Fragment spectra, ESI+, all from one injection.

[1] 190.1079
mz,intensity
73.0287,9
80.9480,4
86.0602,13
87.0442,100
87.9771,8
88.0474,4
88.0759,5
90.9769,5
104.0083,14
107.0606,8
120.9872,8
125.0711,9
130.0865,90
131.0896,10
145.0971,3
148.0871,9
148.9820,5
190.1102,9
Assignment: Composition C8H16NO4+; not identified further. Observed at 5.5 min.
Annotated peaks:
- 130.0865 = C6H12NO2+
- 88.0759 = C4H10NO+
- 87.0442 = C4H7O2+
- 86.0602 = C4H8NO+
- 73.0287 = C3H5O2+

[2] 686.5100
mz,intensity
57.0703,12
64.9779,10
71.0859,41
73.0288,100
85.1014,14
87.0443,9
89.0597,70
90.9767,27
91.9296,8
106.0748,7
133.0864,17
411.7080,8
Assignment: Ion C34H72NO12+, likely [M+NH4]+ of C34H68O12; structure open. Observed at 5.0 min.
Annotated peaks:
- 133.0864 = C6H13O3+
- 89.0597 = C4H9O2+
- 87.0443 = C4H7O2+
- 85.1014 = C6H13+
- 73.0288 = C3H5O2+
- 71.0859 = C5H11+
- 57.0703 = C4H9+
Structure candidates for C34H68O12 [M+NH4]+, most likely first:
- CCCCCCCCCCCCCOCCOCCOCCOCCOCCOCCOCCOCCOCCOCCC(=O)O 0.17
- CCCCCCCCCCCCCOCCOCCOCCOCCOCCOCCOCCOCCOCCOCCOC=O (in silico) 0.12
- none of these 0.71

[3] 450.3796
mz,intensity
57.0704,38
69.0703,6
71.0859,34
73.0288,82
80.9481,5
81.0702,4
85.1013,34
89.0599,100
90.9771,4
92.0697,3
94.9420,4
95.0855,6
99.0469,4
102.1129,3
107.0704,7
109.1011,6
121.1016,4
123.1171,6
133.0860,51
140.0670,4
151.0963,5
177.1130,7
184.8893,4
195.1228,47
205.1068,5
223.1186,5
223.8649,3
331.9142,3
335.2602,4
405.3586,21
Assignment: Ion C24H52NO6+, likely [M+NH4]+ of C24H48O6; structure open. Class: Carboxylic acids and derivatives. Observed at 5.5 min.
Annotated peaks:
- 405.3586 = C23H49O5+
- 223.1186 = C9H19O6+
- 205.1068 = C9H17O5+
- 195.1228 = C8H19O5+
- 151.0963 = C6H15O4+
- 123.1171 = C9H15+
- 121.1016 = C9H13+
- 109.1011 = C8H13+
- 107.0704 = C4H11O3+
- 95.0855 = C7H11+
- 85.1013 = C6H13+
- 81.0702 = C6H9+
- 73.0288 = C3H5O2+
- 71.0859 = C5H11+
- 69.0703 = C5H9+
- 57.0704 = C4H9+
Structure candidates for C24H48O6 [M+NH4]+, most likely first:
- CCCCCCCCCCCCCCCOCCOCCOCCOCCOC=O (in silico) 0.20
- none of these 0.80

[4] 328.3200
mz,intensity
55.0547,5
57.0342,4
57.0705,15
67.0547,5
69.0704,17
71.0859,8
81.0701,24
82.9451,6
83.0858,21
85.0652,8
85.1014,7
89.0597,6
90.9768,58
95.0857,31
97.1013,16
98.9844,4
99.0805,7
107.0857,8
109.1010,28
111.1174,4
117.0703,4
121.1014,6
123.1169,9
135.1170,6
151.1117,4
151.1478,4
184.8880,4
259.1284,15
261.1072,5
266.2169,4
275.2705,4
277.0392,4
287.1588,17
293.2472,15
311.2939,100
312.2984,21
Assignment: Composition C20H42NO2+; not identified further. Observed at 5.2 min.
Annotated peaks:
- 311.2939 = C20H39O2+
- 151.1478 = C11H19+
- 135.1170 = C10H15+
- 123.1169 = C9H15+
- 121.1014 = C9H13+
- 109.1010 = C8H13+
- 107.0857 = C8H11+
- 99.0805 = C6H11O+
- 97.1013 = C7H13+
- 95.0857 = C7H11+
- 85.1014 = C6H13+
- 85.0652 = C5H9O+
- 83.0858 = C6H11+
- 81.0701 = C6H9+
- 71.0859 = C5H11+
- 69.0704 = C5H9+
- 67.0547 = C5H7+
- 57.0705 = C4H9+
- 57.0342 = C3H5O+
- 55.0547 = C4H7+

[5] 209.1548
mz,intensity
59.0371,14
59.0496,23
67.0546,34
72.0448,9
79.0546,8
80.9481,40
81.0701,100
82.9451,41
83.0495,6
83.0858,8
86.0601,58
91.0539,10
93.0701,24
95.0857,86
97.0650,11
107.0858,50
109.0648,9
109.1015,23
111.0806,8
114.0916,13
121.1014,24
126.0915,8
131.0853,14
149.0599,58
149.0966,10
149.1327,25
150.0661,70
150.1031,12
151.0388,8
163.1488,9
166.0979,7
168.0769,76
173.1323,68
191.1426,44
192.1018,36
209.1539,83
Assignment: Composition C13H21O2+; not identified further. Observed at 5.1 min.
Annotated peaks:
- 209.1539 = C13H21O2+ (precursor)
- 191.1426 = C13H19O+
- 173.1323 = C13H17+
- 163.1488 = C12H19+
- 150.1031 = C10H14O+•
- 149.1327 = C11H17+
- 149.0966 = C10H13O+
- 131.0853 = C10H11+
- 121.1014 = C9H13+
- 111.0806 = C7H11O+
- 109.1015 = C8H13+
- 109.0648 = C7H9O+
- 107.0858 = C8H11+
- 97.0650 = C6H9O+
- 95.0857 = C7H11+
- 93.0701 = C7H9+
- 91.0539 = C7H7+
- 83.0858 = C6H11+
- 83.0495 = C5H7O+
- 81.0701 = C6H9+
- 79.0546 = C6H7+
- 67.0546 = C5H7+
- 59.0496 = C3H7O+

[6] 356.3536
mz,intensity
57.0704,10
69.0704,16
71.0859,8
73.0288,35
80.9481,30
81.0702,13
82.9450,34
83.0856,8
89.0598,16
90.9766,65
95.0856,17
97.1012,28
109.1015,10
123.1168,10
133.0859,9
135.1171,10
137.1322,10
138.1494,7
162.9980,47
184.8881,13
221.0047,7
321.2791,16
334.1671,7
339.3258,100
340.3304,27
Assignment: Composition C22H46NO2+; not identified further. Observed at 5.5 min.
Annotated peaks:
- 339.3258 = C22H43O2+
- 137.1322 = C10H17+
- 135.1171 = C10H15+
- 123.1168 = C9H15+
- 109.1015 = C8H13+
- 97.1012 = C7H13+
- 95.0856 = C7H11+
- 83.0856 = C6H11+
- 81.0702 = C6H9+
- 73.0288 = C3H5O2+
- 71.0859 = C5H11+
- 69.0704 = C5H9+
- 57.0704 = C4H9+

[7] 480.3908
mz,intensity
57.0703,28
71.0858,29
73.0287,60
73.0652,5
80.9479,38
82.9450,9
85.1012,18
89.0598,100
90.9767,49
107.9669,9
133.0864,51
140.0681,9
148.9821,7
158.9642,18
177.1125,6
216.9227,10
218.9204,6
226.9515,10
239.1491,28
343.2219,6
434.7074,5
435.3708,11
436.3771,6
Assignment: Ion C25H54NO7+, likely [M+NH4]+ of C25H50O7; structure open. Class: Carboxylic acids and derivatives. Observed at 5.3 min.
Annotated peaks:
- 435.3708 = C24H51O6+
- 239.1491 = C10H23O6+
- 85.1012 = C6H13+
- 73.0652 = C4H9O+
- 73.0287 = C3H5O2+
- 71.0858 = C5H11+
- 57.0703 = C4H9+
Structure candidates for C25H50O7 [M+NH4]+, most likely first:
- CCCCCCCCCCCCCCOCCOCCOCCOCCOCCOC=O (in silico) 0.11
- CCCCCCCCCCCCCOCCOCCOCCOCCOCCOC(C)=O 0.05
- none of these 0.84

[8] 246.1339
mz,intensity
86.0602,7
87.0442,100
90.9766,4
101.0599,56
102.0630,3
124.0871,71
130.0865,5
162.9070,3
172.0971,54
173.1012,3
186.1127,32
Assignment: Ion C11H20NO5+, likely [M+H]+ of C11H19NO5; structure open. Observed at 5.5 min.
Annotated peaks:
- 186.1127 = C9H16NO3+
- 172.0971 = C8H14NO3+
- 130.0865 = C6H12NO2+
- 101.0599 = C5H9O2+
- 87.0442 = C4H7O2+
- 86.0602 = C4H8NO+
Structure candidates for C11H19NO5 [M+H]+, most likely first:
- CCC(=O)OCCN(CCOC(C)=O)C(C)=O (in silico) 0.14
- CCC(=O)N(CCOC(C)=O)CCOC(C)=O (in silico) 0.05
- none of these 0.81

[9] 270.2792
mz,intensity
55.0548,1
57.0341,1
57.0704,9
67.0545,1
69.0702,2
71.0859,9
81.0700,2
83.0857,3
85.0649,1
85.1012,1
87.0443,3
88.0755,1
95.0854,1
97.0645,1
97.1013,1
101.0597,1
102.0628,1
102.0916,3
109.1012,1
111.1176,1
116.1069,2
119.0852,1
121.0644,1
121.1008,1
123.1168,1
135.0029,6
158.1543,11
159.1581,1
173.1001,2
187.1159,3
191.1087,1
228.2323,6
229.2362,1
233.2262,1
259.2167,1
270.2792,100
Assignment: Ion C17H36NO+, likely [M+H]+ of C17H35NO; structure open. Observed at 5.0 min.
Annotated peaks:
- 270.2792 = C17H36NO+ (precursor)
- 228.2323 = C14H30NO+
- 158.1543 = C9H20NO+
- 123.1168 = C9H15+
- 121.1008 = C9H13+
- 116.1069 = C6H14NO+
- 111.1176 = C8H15+
- 109.1012 = C8H13+
- 102.0916 = C5H12NO+
- 97.1013 = C7H13+
- 97.0645 = C6H9O+
- 95.0854 = C7H11+
- 88.0755 = C4H10NO+
- 85.1012 = C6H13+
- 85.0649 = C5H9O+
- 83.0857 = C6H11+
- 81.0700 = C6H9+
- 71.0859 = C5H11+
- 69.0702 = C5H9+
- 67.0545 = C5H7+
- 57.0704 = C4H9+
- 57.0341 = C3H5O+
- 55.0548 = C4H7+

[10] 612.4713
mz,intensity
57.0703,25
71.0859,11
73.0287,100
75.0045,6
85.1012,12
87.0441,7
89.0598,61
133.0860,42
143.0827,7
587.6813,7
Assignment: Ion C31H66NO10+, likely [M+NH4]+ of C31H62O10; structure open. Observed at 5.3 min.
Annotated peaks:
- 133.0860 = C6H13O3+
- 89.0598 = C4H9O2+
- 87.0441 = C4H7O2+
- 85.1012 = C6H13+
- 73.0287 = C3H5O2+
- 71.0859 = C5H11+
- 57.0703 = C4H9+

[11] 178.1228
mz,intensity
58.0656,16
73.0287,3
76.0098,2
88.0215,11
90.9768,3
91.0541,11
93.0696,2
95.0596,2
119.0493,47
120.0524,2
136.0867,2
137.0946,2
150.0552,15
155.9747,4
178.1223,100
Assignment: Composition C11H16NO+; not identified further. Observed at 5.3 min.
Annotated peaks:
- 178.1223 = C11H16NO+ (precursor)
- 119.0493 = C8H7O+
- 93.0696 = C7H9+
- 91.0541 = C7H7+
- 58.0656 = C3H8N+
Structure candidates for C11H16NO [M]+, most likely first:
- trimethyl(phenacyl)azanium, C[N+](C)(C)CC(=O)c1ccccc1 0.40
- (2-formylphenyl)methyl-trimethylazanium, C[N+](C)(C)Cc1ccccc1C=O 0.14
- (3-formylphenyl)methyl-trimethylazanium, C[N+](C)(C)Cc1cccc(C=O)c1 0.10
- (4-formylphenyl)methyl-trimethylazanium, C[N+](C)(C)Cc1ccc(C=O)cc1 0.03
- none of these 0.33

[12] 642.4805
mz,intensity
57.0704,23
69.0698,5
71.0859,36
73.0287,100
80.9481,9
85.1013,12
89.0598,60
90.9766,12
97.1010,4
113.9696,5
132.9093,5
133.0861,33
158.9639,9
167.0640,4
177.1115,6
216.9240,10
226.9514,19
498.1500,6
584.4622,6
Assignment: Ion C32H68NO11+, likely [M+NH4]+ of C32H64O11; structure open. Observed at 5.0 min.
Annotated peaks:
- 177.1115 = C8H17O4+
- 133.0861 = C6H13O3+
- 97.1010 = C7H13+
- 89.0598 = C4H9O2+
- 85.1013 = C6H13+
- 73.0287 = C3H5O2+
- 71.0859 = C5H11+
- 69.0698 = C5H9+
- 57.0704 = C4H9+
Structure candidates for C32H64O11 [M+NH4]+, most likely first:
- CCCCCCCCCCCCCOCCOCCOCCOCCOCCOCCOCCOCCOCCOC=O (in silico) 0.05
- CCCCCCCCCCCCCC(=O)OCCOCCOCCOCCOCCOCCOCCOCCOCCO 0.04
- CCCCCCCCCCCCOCCOCCOCCOCCOCCOCCOCCOCCOCCOC(C)=O 0.04
- none of these 0.87

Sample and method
Acquired on: Q Exactive
Run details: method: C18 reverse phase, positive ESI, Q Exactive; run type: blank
Keywords: SEED, untargeted metabolomics, fecal
